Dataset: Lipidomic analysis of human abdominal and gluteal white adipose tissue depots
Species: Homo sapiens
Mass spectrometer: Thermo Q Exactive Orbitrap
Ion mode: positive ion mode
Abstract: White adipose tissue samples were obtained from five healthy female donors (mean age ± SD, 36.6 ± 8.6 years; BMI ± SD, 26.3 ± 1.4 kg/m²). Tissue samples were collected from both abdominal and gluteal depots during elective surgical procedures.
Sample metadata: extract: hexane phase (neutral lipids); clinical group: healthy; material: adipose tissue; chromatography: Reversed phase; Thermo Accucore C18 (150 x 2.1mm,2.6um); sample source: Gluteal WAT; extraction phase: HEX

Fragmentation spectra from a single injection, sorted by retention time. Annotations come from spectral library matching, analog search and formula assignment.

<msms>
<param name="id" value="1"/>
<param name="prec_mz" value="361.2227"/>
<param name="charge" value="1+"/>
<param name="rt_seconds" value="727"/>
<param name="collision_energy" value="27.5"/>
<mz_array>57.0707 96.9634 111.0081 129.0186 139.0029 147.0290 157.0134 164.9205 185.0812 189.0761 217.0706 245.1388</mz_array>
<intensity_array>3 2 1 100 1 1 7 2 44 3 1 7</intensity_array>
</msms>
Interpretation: Level 2: Tributyl citrate | C18H32O7 | [M+H]+ | CCCCOC(=O)CC(O)(CC(=O)OCCCC)C(=O)OCCCC. Compound class: Organic acids and derivatives / Carboxylic acids and derivatives.
Annotated peaks: 57.0707: C4H9+; 111.0081: C5H3O3+; 129.0186: C5H5O4+; 157.0134: C6H5O5+; 185.0812: C9H13O4+

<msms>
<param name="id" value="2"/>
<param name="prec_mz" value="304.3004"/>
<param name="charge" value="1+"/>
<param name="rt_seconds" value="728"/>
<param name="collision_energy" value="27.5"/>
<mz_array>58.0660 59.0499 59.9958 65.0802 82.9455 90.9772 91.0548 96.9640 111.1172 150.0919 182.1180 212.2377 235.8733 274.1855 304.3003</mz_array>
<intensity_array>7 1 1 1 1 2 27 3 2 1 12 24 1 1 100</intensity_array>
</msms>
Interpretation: [M]+ of C21H38N: Benzododecinium, CCCCCCCCCCCC[N+](C)(C)Cc1ccccc1, or an isomer much like it. Likely class: Benzene and substituted derivatives. Confidence 0.99.
Possible structures for C21H38N [M]+ (probability): Benzododecinium, CCCCCCCCCCCC[N+](C)(C)Cc1ccccc1 (0.99); not listed (0.01)
Annotated peaks: 58.0660: C3H8N+; 91.0548: C7H7+; 111.1172: C8H15+; 212.2377: C14H30N+ (C7H8 lost); 304.3003: C21H38N+ precursor

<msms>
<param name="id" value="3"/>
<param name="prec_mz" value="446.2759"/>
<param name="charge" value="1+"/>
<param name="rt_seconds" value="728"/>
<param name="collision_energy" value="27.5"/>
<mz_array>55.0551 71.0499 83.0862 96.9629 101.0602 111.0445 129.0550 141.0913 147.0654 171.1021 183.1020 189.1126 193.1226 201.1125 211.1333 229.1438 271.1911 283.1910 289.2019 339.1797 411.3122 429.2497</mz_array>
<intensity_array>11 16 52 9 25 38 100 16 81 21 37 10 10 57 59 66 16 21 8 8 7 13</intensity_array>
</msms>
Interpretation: C22H40NO8+; most likely C22H36O8 as [M+NH4]+. No structure assigned. Confidence 0.92.
Possible structures for C22H36O8 [M+NH4]+ (probability): O=C1CCCCC(=O)OCCCCOC(=O)CCCCC(=O)OCCCCCCO1 (in silico) (0.09); CC1(C)COC(=O)CCCCC(=O)OCC(C)(C)COC(=O)CCCCC(=O)OC1 (0.04); O=C1CCCCCCC(=O)OCCCCOC(=O)CCCCC(=O)OCCCCO1 (in silico) (0.03); not listed (0.84)
Annotated peaks: 55.0551: C4H7+; 71.0499: C4H7O+; 83.0862: C6H11+; 101.0602: C5H9O2+; 111.0445: C6H7O2+; 129.0550: C6H9O3+; 141.0913: C8H13O2+; 147.0654: C6H11O4+; 171.1021: C9H15O3+; 183.1020: C10H15O3+; 189.1126: C9H17O4+; 193.1226: C12H17O2+; 201.1125: C10H17O4+; 211.1333: C12H19O3+; 229.1438: C12H21O4+; 271.1911: C15H27O4+; 283.1910: C16H27O4+; 289.2019: C15H29O5+; 429.2497: C22H37O8+ (NH3 lost)

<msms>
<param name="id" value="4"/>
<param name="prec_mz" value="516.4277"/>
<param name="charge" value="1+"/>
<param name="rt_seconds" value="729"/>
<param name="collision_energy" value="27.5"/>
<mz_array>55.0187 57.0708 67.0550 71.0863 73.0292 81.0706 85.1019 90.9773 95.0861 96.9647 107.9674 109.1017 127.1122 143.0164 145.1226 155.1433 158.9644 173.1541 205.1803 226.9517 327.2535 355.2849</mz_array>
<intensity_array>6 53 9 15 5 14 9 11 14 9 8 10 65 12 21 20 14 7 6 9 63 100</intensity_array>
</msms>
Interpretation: C29H58NO6+; most likely C29H54O6 as [M+NH4]+. No structure assigned. Likely class: Glycerolipids. Confidence 0.98.
Annotated peaks: 55.0187: C3H3O+; 57.0708: C4H9+; 67.0550: C5H7+; 71.0863: C5H11+; 73.0292: C3H5O2+; 81.0706: C6H9+; 85.1019: C6H13+; 95.0861: C7H11+; 109.1017: C8H13+; 127.1122: C8H15O+; 145.1226: C8H17O2+; 155.1433: C10H19O+; 173.1541: C10H21O2+; 205.1803: C11H25O3+; 327.2535: C19H35O4+; 355.2849: C21H39O4+

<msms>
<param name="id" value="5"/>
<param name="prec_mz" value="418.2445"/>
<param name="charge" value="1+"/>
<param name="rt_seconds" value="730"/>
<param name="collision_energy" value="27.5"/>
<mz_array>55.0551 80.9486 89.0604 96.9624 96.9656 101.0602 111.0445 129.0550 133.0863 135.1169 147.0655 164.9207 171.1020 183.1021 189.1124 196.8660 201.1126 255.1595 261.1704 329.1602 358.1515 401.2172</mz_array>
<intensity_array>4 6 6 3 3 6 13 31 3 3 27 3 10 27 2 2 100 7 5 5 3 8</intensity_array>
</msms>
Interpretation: The ion is C20H36NO8+. Confidence 1.00.
Annotated peaks: 55.0551: C4H7+; 89.0604: C4H9O2+; 101.0602: C5H9O2+; 111.0445: C6H7O2+; 129.0550: C6H9O3+; 147.0655: C6H11O4+; 171.1020: C9H15O3+; 183.1021: C10H15O3+; 201.1126: C10H17O4+; 255.1595: C14H23O4+; 261.1704: C13H25O5+; 329.1602: C16H25O7+ (C4H11NO lost)

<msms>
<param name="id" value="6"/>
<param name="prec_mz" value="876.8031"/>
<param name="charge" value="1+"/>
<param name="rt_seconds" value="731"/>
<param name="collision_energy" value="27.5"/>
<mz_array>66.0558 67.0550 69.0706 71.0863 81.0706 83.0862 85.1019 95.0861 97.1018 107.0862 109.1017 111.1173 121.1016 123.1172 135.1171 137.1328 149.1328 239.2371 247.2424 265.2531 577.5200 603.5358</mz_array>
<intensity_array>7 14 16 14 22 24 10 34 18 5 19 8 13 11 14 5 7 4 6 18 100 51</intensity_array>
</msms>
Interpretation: [M+NH4]+ of TG 52:2, C55H102O6 (rule-based lipid annotation). Only the total of carbons and double bonds is known.
Annotated peaks: 67.0550: C5H7+; 69.0706: C5H9+; 71.0863: C5H11+; 81.0706: C6H9+; 83.0862: C6H11+; 85.1019: C6H13+; 95.0861: C7H11+; 97.1018: C7H13+; 107.0862: C8H11+; 109.1017: C8H13+; 111.1173: C8H15+; 137.1328: C10H17+; 247.2424: C18H31+; 265.2531: C18H33O+; 577.5200: C37H69O4+; 603.5358: C39H71O4+

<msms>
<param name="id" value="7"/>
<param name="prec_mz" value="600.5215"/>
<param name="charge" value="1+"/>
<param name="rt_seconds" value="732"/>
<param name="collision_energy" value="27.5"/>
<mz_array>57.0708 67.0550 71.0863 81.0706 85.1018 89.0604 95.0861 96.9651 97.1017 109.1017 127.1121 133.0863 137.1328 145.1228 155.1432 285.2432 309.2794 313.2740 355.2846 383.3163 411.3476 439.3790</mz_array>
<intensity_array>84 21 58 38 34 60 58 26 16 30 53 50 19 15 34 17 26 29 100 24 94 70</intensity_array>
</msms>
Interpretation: [M+NH4]+ of TG 32:0, C35H66O6 (rule-based lipid annotation).
Annotated peaks: 57.0708: C4H9+; 67.0550: C5H7+; 71.0863: C5H11+; 81.0706: C6H9+; 85.1018: C6H13+; 95.0861: C7H11+; 97.1017: C7H13+; 109.1017: C8H13+; 127.1121: C8H15O+; 137.1328: C10H17+; 145.1228: C8H17O2+; 155.1432: C10H19O+; 285.2432: C17H33O3+; 309.2794: C20H37O2+; 355.2846: C21H39O4+; 383.3163: C23H43O4+; 411.3476: C25H47O4+; 439.3790: C27H51O4+

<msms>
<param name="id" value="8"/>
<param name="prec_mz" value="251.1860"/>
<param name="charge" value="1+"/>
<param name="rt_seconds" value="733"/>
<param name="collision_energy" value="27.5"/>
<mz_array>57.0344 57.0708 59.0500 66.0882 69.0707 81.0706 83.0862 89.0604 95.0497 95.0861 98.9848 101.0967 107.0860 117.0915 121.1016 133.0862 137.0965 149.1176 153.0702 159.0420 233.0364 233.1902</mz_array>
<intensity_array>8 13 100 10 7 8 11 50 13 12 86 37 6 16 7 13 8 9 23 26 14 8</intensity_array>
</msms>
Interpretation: C12H27O5+; most likely C12H26O5 as [M+H]+. No structure assigned. Confidence 0.96.
Annotated peaks: 57.0344: C3H5O+; 57.0708: C4H9+; 59.0500: C3H7O+; 69.0707: C5H9+; 81.0706: C6H9+; 83.0862: C6H11+; 89.0604: C4H9O2+; 95.0497: C6H7O+; 95.0861: C7H11+; 101.0967: C6H13O+; 107.0860: C8H11+; 117.0915: C6H13O2+; 133.0862: C6H13O3+; 137.0965: C9H13O+

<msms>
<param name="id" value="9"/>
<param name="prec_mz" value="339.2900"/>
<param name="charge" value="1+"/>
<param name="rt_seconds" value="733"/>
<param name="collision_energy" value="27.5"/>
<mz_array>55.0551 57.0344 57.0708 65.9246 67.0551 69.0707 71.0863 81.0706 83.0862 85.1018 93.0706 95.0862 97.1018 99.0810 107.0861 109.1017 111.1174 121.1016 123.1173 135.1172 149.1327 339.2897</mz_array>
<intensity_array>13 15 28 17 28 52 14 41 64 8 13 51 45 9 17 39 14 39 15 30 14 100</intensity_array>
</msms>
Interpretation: The ion is C21H39O3+. Likely class: Glycerolipids. Confidence 1.00.
Annotated peaks: 55.0551: C4H7+; 57.0344: C3H5O+; 57.0708: C4H9+; 67.0551: C5H7+; 69.0707: C5H9+; 71.0863: C5H11+; 81.0706: C6H9+; 83.0862: C6H11+; 85.1018: C6H13+; 93.0706: C7H9+; 95.0862: C7H11+; 97.1018: C7H13+; 99.0810: C6H11O+; 107.0861: C8H11+; 109.1017: C8H13+; 111.1174: C8H15+; 339.2897: C21H39O3+ precursor

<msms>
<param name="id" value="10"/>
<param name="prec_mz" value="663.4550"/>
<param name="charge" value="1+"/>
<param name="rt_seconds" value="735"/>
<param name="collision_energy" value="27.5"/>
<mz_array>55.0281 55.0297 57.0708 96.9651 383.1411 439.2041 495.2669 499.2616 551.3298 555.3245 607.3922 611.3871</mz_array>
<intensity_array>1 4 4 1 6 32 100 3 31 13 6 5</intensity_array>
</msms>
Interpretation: Tris(2,4-di-tert-butylphenyl)phosphate, C42H63O4P, [M+H]+, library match (level 2). SMILES CC(C)(C)c1ccc(OP(=O)(Oc2ccc(C(C)(C)C)cc2C(C)(C)C)Oc2ccc(C(C)(C)C)cc2C(C)(C)C)c(C(C)(C)C)c1. Belongs to Organic acids and derivatives > Organic phosphoric acids and derivatives.
Annotated peaks: 383.1411: C22H24O4P+; 439.2041: C26H32O4P+; 495.2669: C30H40O4P+; 551.3298: C34H48O4P+; 607.3922: C38H56O4P+ (C4H8 lost)

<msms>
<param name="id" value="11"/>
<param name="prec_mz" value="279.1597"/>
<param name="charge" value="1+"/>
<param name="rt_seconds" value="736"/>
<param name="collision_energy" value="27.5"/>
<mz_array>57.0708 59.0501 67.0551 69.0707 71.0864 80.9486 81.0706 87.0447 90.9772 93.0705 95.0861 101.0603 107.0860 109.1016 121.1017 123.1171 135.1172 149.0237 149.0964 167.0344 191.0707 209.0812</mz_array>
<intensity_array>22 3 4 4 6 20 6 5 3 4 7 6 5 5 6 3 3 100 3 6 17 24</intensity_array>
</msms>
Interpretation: C16H23O4+; most likely C16H22O4 as [M+H]+. No structure assigned. Likely class: Benzene and substituted derivatives. Confidence 0.96.
Possible structures for C16H22O4 [M+H]+ (probability): 2-O-pentan-2-yl 1-O-propyl benzene-1,2-dicarboxylate, CCCOC(=O)c1ccccc1C(=O)OC(C)CCC (0.06); Dibutyl phthalate, CCCCOC(=O)c1ccccc1C(=O)OCCCC (0.04); Diisobutyl phthalate, CC(C)COC(=O)c1ccccc1C(=O)OCC(C)C (0.03); not listed (0.87)
Annotated peaks: 57.0708: C4H9+; 67.0551: C5H7+; 71.0864: C5H11+; 81.0706: C6H9+; 87.0447: C4H7O2+; 95.0861: C7H11+; 101.0603: C5H9O2+; 107.0860: C8H11+; 109.1016: C8H13+; 149.0237: C8H5O3+; 167.0344: C8H7O4+; 191.0707: C11H11O3+ (C5H12O lost); 209.0812: C11H13O4+ (C5H10 lost)

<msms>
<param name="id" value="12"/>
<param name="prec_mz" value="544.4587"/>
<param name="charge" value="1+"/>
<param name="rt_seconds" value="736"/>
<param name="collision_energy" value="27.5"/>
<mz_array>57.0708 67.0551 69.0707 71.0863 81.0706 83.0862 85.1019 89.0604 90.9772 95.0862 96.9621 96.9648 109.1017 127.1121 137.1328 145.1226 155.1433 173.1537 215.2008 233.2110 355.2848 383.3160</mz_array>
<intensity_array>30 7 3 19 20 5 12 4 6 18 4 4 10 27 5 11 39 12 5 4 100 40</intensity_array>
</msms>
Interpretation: C31H62NO6+; most likely C31H58O6 as [M+NH4]+. No structure assigned. Likely class: Glycerolipids. Confidence 0.98.
Annotated peaks: 57.0708: C4H9+; 67.0551: C5H7+; 71.0863: C5H11+; 81.0706: C6H9+; 83.0862: C6H11+; 85.1019: C6H13+; 95.0862: C7H11+; 109.1017: C8H13+; 127.1121: C8H15O+; 137.1328: C10H17+; 145.1226: C8H17O2+; 155.1433: C10H19O+; 173.1537: C10H21O2+; 215.2008: C13H27O2+; 355.2848: C21H39O4+; 383.3160: C23H43O4+

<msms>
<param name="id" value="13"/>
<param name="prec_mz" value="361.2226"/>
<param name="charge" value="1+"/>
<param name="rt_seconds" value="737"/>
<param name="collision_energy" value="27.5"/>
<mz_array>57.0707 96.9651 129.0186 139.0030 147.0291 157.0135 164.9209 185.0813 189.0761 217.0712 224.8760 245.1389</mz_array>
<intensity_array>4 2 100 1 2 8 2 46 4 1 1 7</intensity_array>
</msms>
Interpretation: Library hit: Tributyl citrate; C18H32O7; [M+H]+; CCCCOC(=O)CC(O)(CC(=O)OCCCC)C(=O)OCCCC. Compound class: Organic acids and derivatives > Carboxylic acids and derivatives.
Annotated peaks: 57.0707: C4H9+; 129.0186: C5H5O4+; 157.0135: C6H5O5+; 185.0813: C9H13O4+

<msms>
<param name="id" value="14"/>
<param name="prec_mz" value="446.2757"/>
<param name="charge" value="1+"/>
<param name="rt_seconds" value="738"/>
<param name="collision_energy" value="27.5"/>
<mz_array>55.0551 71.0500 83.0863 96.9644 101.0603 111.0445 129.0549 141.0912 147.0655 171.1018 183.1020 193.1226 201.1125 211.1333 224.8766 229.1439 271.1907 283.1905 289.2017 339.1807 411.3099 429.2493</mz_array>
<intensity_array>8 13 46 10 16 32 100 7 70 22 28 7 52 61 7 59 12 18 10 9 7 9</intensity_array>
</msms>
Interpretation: C22H40NO8+; most likely C22H36O8 as [M+NH4]+. No structure assigned. Confidence 0.92.
Possible structures for C22H36O8 [M+NH4]+ (probability): O=C1CCCCC(=O)OCCCCOC(=O)CCCCC(=O)OCCCCCCO1 (in silico) (0.09); CC1(C)COC(=O)CCCCC(=O)OCC(C)(C)COC(=O)CCCCC(=O)OC1 (0.04); O=C1CCCCCCC(=O)OCCCCOC(=O)CCCCC(=O)OCCCCO1 (in silico) (0.03); not listed (0.84)
Annotated peaks: 55.0551: C4H7+; 71.0500: C4H7O+; 83.0863: C6H11+; 101.0603: C5H9O2+; 111.0445: C6H7O2+; 129.0549: C6H9O3+; 141.0912: C8H13O2+; 147.0655: C6H11O4+; 171.1018: C9H15O3+; 183.1020: C10H15O3+; 193.1226: C12H17O2+; 201.1125: C10H17O4+; 211.1333: C12H19O3+; 229.1439: C12H21O4+; 271.1907: C15H27O4+; 289.2017: C15H29O5+; 429.2493: C22H37O8+ (NH3 lost)

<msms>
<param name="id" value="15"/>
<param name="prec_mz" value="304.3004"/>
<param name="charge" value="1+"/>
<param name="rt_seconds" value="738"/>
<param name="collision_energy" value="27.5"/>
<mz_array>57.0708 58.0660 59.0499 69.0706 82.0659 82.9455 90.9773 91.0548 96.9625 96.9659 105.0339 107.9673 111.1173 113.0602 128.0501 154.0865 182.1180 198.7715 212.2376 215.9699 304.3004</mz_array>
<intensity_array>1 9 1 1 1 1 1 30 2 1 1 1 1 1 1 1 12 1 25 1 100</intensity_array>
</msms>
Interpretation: [M]+ of C21H38N: Benzododecinium, CCCCCCCCCCCC[N+](C)(C)Cc1ccccc1, or an isomer much like it. Likely class: Benzene and substituted derivatives. Confidence 0.99.
Possible structures for C21H38N [M]+ (probability): Benzododecinium, CCCCCCCCCCCC[N+](C)(C)Cc1ccccc1 (0.99); not listed (0.01)
Annotated peaks: 58.0660: C3H8N+; 91.0548: C7H7+; 212.2376: C14H30N+ (C7H8 lost); 304.3004: C21H38N+ precursor

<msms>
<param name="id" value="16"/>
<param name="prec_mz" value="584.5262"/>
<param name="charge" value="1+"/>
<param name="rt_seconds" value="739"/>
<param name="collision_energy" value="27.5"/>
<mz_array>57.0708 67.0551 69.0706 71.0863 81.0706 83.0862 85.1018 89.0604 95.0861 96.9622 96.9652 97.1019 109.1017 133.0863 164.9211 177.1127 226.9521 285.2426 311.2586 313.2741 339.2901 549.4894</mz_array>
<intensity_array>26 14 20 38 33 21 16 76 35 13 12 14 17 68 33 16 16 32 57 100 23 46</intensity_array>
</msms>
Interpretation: diacylglycerol; DG 32:1; C35H66O5; [M+NH4]+. Sum composition; the individual chains are not resolved.
Annotated peaks: 57.0708: C4H9+; 67.0551: C5H7+; 69.0706: C5H9+; 71.0863: C5H11+; 81.0706: C6H9+; 83.0862: C6H11+; 85.1018: C6H13+; 95.0861: C7H11+; 97.1019: C7H13+; 109.1017: C8H13+; 311.2586: C19H35O3+; 313.2741: C19H37O3+; 339.2901: C21H39O3+; 549.4894: C35H65O4+ (H2O + NH3 lost)

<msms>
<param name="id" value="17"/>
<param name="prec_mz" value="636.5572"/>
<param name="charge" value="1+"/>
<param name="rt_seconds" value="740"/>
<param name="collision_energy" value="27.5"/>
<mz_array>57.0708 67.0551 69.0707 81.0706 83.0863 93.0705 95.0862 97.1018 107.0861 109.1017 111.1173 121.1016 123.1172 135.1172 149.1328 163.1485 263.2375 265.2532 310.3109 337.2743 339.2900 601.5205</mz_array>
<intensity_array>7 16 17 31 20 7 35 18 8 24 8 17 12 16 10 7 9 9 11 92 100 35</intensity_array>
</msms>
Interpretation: DG 18:1_18:2, C39H70O5, [M+NH4]+; diacylglycerol by its class-specific fragments.
Annotated peaks: 57.0708: C4H9+; 67.0551: C5H7+; 69.0707: C5H9+; 81.0706: C6H9+; 83.0863: C6H11+; 93.0705: C7H9+; 95.0862: C7H11+; 97.1018: C7H13+; 107.0861: C8H11+; 109.1017: C8H13+; 111.1173: C8H15+; 163.1485: C12H19+; 263.2375: C18H31O+; 265.2532: C18H33O+; 310.3109: C20H40NO+; 337.2743: C21H37O3+; 339.2900: C21H39O3+; 601.5205: C39H69O4+ (H2O + NH3 lost)

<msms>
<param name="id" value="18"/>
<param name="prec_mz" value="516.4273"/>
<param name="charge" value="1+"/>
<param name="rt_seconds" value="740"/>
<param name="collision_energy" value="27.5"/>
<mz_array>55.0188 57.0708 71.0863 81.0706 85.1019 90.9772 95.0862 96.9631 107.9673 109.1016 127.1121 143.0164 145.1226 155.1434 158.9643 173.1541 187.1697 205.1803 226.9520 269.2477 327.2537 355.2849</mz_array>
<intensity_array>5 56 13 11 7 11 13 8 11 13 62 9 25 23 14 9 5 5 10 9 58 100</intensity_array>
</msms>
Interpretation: C29H58NO6+; most likely C29H54O6 as [M+NH4]+. No structure assigned. Likely class: Glycerolipids. Confidence 0.98.
Annotated peaks: 55.0188: C3H3O+; 57.0708: C4H9+; 71.0863: C5H11+; 81.0706: C6H9+; 85.1019: C6H13+; 95.0862: C7H11+; 109.1016: C8H13+; 127.1121: C8H15O+; 145.1226: C8H17O2+; 155.1434: C10H19O+; 173.1541: C10H21O2+; 187.1697: C11H23O2+; 205.1803: C11H25O3+; 327.2537: C19H35O4+; 355.2849: C21H39O4+

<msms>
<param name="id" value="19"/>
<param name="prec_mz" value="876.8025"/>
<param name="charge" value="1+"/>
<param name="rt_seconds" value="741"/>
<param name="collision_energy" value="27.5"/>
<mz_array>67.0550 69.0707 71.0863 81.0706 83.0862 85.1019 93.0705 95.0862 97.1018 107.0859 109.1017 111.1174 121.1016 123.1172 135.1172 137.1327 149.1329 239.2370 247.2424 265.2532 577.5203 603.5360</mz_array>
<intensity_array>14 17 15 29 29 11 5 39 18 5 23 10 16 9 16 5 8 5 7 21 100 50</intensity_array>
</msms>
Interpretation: Level 3: TG 52:2 | C55H102O6 | [M+NH4]+.
Annotated peaks: 67.0550: C5H7+; 69.0707: C5H9+; 71.0863: C5H11+; 81.0706: C6H9+; 83.0862: C6H11+; 85.1019: C6H13+; 93.0705: C7H9+; 95.0862: C7H11+; 97.1018: C7H13+; 107.0859: C8H11+; 109.1017: C8H13+; 111.1174: C8H15+; 137.1327: C10H17+; 247.2424: C18H31+; 265.2532: C18H33O+; 577.5203: C37H69O4+; 603.5360: C39H71O4+

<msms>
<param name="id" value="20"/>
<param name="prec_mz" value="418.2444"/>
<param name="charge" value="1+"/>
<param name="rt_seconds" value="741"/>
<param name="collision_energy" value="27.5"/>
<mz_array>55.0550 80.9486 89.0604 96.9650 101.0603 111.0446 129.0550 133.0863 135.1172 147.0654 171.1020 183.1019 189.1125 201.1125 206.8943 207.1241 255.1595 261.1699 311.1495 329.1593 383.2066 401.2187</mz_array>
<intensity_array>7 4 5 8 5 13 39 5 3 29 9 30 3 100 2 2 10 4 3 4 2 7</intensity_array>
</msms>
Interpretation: The ion is C20H36NO8+. Confidence 1.00.
Annotated peaks: 55.0550: C4H7+; 89.0604: C4H9O2+; 101.0603: C5H9O2+; 111.0446: C6H7O2+; 129.0550: C6H9O3+; 133.0863: C6H13O3+; 147.0654: C6H11O4+; 171.1020: C9H15O3+; 183.1019: C10H15O3+; 201.1125: C10H17O4+; 255.1595: C14H23O4+; 401.2187: C20H33O8+ (NH3 lost)

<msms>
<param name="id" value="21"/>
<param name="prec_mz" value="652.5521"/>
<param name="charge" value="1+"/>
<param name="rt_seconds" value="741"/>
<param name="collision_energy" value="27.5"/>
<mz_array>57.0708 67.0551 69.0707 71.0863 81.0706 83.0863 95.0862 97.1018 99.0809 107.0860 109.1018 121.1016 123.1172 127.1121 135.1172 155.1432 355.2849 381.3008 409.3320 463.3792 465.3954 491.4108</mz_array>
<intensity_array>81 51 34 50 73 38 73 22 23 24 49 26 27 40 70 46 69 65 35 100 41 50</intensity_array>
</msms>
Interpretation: [M+NH4]+ of TG 36:2, C39H70O6 (rule-based lipid annotation).
Annotated peaks: 57.0708: C4H9+; 67.0551: C5H7+; 69.0707: C5H9+; 71.0863: C5H11+; 81.0706: C6H9+; 83.0863: C6H11+; 95.0862: C7H11+; 97.1018: C7H13+; 99.0809: C6H11O+; 107.0860: C8H11+; 109.1018: C8H13+; 127.1121: C8H15O+; 155.1432: C10H19O+; 355.2849: C21H39O4+; 381.3008: C23H41O4+; 409.3320: C25H45O4+; 463.3792: C29H51O4+; 465.3954: C29H53O4+; 491.4108: C31H55O4+

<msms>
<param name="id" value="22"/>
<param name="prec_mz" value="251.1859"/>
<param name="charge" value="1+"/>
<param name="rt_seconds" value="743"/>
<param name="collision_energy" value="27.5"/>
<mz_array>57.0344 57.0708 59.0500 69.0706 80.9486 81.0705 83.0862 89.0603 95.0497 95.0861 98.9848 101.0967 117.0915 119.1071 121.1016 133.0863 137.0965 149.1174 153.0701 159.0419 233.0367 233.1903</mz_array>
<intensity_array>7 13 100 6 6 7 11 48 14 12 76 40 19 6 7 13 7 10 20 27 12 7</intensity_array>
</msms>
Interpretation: C12H27O5+; most likely C12H26O5 as [M+H]+. No structure assigned. Confidence 0.97.
Annotated peaks: 57.0344: C3H5O+; 57.0708: C4H9+; 59.0500: C3H7O+; 69.0706: C5H9+; 81.0705: C6H9+; 83.0862: C6H11+; 89.0603: C4H9O2+; 95.0497: C6H7O+; 95.0861: C7H11+; 101.0967: C6H13O+; 117.0915: C6H13O2+; 119.1071: C6H15O2+; 133.0863: C6H13O3+; 137.0965: C9H13O+

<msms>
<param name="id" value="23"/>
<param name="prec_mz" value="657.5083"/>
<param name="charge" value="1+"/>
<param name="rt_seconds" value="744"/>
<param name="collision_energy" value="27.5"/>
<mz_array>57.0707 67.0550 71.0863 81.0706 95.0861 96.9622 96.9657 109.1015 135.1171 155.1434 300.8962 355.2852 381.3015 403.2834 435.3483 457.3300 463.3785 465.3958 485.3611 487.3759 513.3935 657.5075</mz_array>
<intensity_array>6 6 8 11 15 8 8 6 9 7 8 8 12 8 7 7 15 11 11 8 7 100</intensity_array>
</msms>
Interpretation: Best ion formula, uncertain: C39H70NaO6+.
Annotated peaks: 57.0707: C4H9+; 67.0550: C5H7+; 71.0863: C5H11+; 81.0706: C6H9+; 95.0861: C7H11+; 109.1015: C8H13+; 155.1434: C10H19O+; 355.2852: C21H39O4+; 381.3015: C23H41O4+; 403.2834: C23H40NaO4+; 457.3300: C27H46NaO4+; 463.3785: C27H52NaO4+; 465.3958: C29H53O4+; 485.3611: C29H50NaO4+; 513.3935: C31H54NaO4+; 657.5075: C39H70NaO6+ precursor

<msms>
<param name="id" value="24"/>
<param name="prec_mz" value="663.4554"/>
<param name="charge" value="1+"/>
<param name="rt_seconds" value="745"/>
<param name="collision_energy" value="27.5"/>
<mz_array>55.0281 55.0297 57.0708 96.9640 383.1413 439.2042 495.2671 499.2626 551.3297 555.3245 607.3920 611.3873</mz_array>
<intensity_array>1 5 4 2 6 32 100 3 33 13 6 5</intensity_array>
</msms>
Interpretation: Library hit: Tris(2,4-di-tert-butylphenyl)phosphate; C42H63O4P; [M+H]+; CC(C)(C)c1ccc(OP(=O)(Oc2ccc(C(C)(C)C)cc2C(C)(C)C)Oc2ccc(C(C)(C)C)cc2C(C)(C)C)c(C(C)(C)C)c1. (Organic acids and derivatives > Organic phosphoric acids and derivatives).
Annotated peaks: 383.1413: C22H24O4P+; 439.2042: C26H32O4P+; 495.2671: C30H40O4P+; 551.3297: C34H48O4P+; 607.3920: C38H56O4P+ (C4H8 lost)

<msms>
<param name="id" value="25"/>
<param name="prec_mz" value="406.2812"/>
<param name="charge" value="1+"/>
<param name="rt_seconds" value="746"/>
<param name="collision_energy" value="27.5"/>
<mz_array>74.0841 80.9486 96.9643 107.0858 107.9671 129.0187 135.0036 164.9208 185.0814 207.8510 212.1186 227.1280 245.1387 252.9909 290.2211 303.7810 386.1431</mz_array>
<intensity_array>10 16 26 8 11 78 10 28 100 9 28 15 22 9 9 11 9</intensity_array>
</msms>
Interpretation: C20H40NO7+; most likely C20H36O7 as [M+NH4]+. No structure assigned. Likely class: Carboxylic acids and derivatives. Confidence 0.93.
Possible structures for C20H36O7 [M+NH4]+ (probability): CCCCCCOC(=O)C(O)(CC(=O)OCCCC)CC(=O)OCCCC (0.20); CCCCCCOC(=O)CC(O)(CC(=O)OCCCC)C(=O)OCCCC (in silico) (0.12); not listed (0.68)
Annotated peaks: 107.0858: C8H11+; 129.0187: C5H5O4+; 185.0814: C9H13O4+; 245.1387: C12H21O5+
